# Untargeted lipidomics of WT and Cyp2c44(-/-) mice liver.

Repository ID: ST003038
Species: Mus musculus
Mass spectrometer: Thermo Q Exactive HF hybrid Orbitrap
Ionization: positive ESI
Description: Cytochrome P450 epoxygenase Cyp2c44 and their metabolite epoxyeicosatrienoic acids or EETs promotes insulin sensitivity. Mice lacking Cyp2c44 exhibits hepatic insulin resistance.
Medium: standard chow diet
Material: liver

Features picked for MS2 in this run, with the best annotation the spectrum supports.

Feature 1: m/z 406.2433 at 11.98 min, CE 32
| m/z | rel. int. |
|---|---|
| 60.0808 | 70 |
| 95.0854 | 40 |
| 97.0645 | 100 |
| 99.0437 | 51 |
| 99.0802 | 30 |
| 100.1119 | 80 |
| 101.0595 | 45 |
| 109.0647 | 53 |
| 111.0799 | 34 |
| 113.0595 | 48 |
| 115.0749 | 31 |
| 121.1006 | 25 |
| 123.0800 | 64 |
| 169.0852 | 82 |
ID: Composition C19H36NO8+; not identified further. Estimated probability 0.91.

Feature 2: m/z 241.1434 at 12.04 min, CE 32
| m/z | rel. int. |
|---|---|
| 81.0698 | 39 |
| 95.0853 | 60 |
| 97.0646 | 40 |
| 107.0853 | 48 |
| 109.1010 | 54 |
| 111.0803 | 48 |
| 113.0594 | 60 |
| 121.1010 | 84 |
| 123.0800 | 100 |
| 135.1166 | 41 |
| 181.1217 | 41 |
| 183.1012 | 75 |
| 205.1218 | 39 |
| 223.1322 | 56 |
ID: Composition C13H21O4+; not identified further. Estimated probability 0.99.

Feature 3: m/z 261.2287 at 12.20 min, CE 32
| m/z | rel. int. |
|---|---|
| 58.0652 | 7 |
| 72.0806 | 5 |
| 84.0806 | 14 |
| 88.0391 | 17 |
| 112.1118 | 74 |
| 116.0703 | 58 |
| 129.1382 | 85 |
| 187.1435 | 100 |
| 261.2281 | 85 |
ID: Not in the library, but it fragments like N1-acetylspermine (CC(=O)NCCCNCCCCNCCCN) offset by +15.9949 = +O. (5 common, 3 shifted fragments) So [M+H]+ of C12H28N4O2. Reads as an extra oxygen (hydroxylated or oxidized form). The link is tentative.

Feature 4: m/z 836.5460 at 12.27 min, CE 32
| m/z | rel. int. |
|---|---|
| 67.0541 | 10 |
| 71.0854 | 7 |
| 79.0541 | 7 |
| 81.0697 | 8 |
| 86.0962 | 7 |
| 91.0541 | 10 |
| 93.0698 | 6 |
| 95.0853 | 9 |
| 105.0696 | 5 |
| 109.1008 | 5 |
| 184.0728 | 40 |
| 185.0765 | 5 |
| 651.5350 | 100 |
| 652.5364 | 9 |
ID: [M+H]+ of PS 40:6, C46H78NO10P (rule-based lipid annotation).

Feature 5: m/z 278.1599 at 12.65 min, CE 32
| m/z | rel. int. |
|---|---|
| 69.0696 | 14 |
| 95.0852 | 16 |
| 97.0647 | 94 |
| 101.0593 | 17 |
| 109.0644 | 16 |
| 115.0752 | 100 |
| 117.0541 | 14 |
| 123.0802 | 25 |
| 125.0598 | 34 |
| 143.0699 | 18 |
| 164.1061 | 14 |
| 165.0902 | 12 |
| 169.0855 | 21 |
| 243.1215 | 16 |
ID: Peaks explained: 115.0752 C6H11O2+, 97.0647 C6H9O+. C12H24NO6+; most likely C12H20O6 as [M+NH4]+. No structure assigned. Estimated probability 0.91.

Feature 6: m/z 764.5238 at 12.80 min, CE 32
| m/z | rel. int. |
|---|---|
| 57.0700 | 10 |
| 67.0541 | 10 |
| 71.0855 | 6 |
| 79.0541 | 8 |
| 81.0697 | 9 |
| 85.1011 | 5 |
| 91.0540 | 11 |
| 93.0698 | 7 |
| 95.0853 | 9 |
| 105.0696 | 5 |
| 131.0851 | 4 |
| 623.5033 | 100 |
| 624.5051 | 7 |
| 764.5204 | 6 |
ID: Peaks explained: 95.0853 C7H11+, 91.0540 C7H7+, 81.0697 C6H9+, 79.0541 C6H7+, 67.0541 C5H7+, 57.0700 C4H9+. Level 3: PE 38:6 | C43H74NO8P | [M+H]+.

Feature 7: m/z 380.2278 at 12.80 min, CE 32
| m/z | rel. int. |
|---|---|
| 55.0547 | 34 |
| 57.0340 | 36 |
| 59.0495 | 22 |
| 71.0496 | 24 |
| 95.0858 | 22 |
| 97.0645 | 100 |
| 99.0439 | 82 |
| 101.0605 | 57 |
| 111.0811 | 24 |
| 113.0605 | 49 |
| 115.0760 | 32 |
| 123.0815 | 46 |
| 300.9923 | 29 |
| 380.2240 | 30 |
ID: Fragments: 113.0605 C6H9O2+, 101.0605 C5H9O2+, 99.0439 C5H7O2+, 97.0645 C6H9O+, 57.0340 C3H5O+, 55.0547 C4H7+. C17H34NO8+; most likely C17H30O8 as [M+NH4]+. No structure assigned. Estimated probability 0.93.

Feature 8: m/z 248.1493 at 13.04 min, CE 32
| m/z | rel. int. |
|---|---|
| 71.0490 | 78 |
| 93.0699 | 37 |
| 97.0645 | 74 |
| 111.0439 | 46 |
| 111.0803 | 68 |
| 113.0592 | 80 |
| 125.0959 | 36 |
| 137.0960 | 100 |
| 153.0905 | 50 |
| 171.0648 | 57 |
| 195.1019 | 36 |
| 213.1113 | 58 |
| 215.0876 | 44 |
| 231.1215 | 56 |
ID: Peaks explained: 137.0960 C9H13O+, 113.0592 C6H9O2+, 97.0645 C6H9O+, 71.0490 C4H7O+. C11H22NO5+; most likely C11H18O5 as [M+NH4]+. No structure assigned. Estimated probability 0.94.

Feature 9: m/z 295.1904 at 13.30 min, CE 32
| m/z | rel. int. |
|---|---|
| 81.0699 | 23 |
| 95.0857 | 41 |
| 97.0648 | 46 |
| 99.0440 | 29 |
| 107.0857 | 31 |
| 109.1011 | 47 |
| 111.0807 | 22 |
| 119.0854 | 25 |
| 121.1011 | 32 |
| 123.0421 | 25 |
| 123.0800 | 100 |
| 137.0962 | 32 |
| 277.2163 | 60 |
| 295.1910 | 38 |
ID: Composition C17H27O4+; not identified further. Estimated probability 0.99.

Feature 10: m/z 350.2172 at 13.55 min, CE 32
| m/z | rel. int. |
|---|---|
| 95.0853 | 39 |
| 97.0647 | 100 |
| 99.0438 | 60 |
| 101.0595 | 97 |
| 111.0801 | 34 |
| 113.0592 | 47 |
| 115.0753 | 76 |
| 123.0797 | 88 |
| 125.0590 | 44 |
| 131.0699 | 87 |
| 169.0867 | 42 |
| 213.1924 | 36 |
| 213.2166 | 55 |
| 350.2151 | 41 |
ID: C16H32NO7+; most likely C16H28O7 as [M+NH4]+. No structure assigned. Estimated probability 0.94.

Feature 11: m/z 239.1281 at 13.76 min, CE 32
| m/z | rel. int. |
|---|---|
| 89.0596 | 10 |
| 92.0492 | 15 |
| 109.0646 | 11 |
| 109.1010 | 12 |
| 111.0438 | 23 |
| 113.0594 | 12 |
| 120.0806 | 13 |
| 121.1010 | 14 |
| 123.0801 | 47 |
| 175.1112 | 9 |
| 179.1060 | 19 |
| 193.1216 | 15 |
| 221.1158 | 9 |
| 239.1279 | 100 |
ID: Assigned ions: 193.1216 C12H17O2+, 179.1060 C11H15O2+, 113.0594 C6H9O2+, 111.0438 C6H7O2+, 109.1010 C8H13+, 109.0646 C7H9O+. Precursor ion composition C13H19O4+; no structure assigned.

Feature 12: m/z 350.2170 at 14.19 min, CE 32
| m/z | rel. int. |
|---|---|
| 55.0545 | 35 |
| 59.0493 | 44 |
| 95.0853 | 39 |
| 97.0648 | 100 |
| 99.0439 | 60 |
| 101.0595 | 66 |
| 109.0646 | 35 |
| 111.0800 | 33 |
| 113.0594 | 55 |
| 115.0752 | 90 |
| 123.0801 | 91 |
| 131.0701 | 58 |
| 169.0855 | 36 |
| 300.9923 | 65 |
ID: Fragments: 115.0752 C6H11O2+, 101.0595 C5H9O2+, 99.0439 C5H7O2+, 97.0648 C6H9O+. C16H32NO7+; most likely C16H28O7 as [M+NH4]+. No structure assigned. Estimated probability 0.94.

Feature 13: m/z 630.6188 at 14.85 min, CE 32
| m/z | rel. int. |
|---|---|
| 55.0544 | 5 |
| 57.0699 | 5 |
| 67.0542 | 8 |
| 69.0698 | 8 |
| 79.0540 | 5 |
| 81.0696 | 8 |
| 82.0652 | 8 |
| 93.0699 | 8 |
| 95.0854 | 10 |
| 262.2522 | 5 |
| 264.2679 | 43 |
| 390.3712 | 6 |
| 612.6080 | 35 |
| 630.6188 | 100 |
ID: Fragments are those of a ceramide. Mass fits Cer 18:1;O2/24:1, C42H81NO3, as [M+H-H2O]+.

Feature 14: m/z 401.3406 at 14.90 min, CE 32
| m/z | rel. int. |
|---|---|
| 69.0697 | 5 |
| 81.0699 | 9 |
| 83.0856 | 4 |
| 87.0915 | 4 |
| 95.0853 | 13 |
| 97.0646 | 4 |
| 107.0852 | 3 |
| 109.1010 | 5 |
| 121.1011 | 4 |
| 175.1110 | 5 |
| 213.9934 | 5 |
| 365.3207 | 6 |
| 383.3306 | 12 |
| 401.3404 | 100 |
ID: Assigned ions: 383.3306 C27H43O+, 95.0853 C7H11+. Composition C27H45O2+; not identified further. Class: Steroids and steroid derivatives. Estimated probability 1.00.

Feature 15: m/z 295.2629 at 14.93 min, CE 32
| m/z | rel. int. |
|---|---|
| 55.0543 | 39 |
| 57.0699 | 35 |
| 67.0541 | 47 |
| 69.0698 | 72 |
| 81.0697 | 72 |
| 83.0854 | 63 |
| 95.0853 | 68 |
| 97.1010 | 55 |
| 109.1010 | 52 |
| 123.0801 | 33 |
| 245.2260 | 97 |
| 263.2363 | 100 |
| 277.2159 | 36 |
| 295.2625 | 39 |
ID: Peaks explained: 263.2363 C18H31O+, 245.2260 C18H29+, 81.0697 C6H9+, 69.0698 C5H9+. Composition C19H35O2+; not identified further. Class: Fatty Acyls. Estimated probability 1.00.

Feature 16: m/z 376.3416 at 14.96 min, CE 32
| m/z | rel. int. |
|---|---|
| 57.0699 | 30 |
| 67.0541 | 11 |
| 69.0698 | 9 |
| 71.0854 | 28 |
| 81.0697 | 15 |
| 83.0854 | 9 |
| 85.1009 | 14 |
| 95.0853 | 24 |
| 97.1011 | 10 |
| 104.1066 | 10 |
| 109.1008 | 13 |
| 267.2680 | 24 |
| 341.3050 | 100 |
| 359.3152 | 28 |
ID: Composition C21H46NO4+; not identified further. Class: Glycerolipids. Estimated probability 1.00.

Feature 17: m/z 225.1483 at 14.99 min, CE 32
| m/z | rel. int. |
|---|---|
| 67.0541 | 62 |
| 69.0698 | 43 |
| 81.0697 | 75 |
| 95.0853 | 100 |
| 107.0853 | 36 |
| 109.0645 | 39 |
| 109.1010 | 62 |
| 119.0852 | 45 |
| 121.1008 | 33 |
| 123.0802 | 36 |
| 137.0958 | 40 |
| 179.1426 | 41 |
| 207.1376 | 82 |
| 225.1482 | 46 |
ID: Fragment formulas: 207.1376 C13H19O2+, 119.0852 C9H11+, 109.1010 C8H13+, 95.0853 C7H11+, 81.0697 C6H9+, 67.0541 C5H7+. Composition C13H21O3+; not identified further. Estimated probability 0.99.
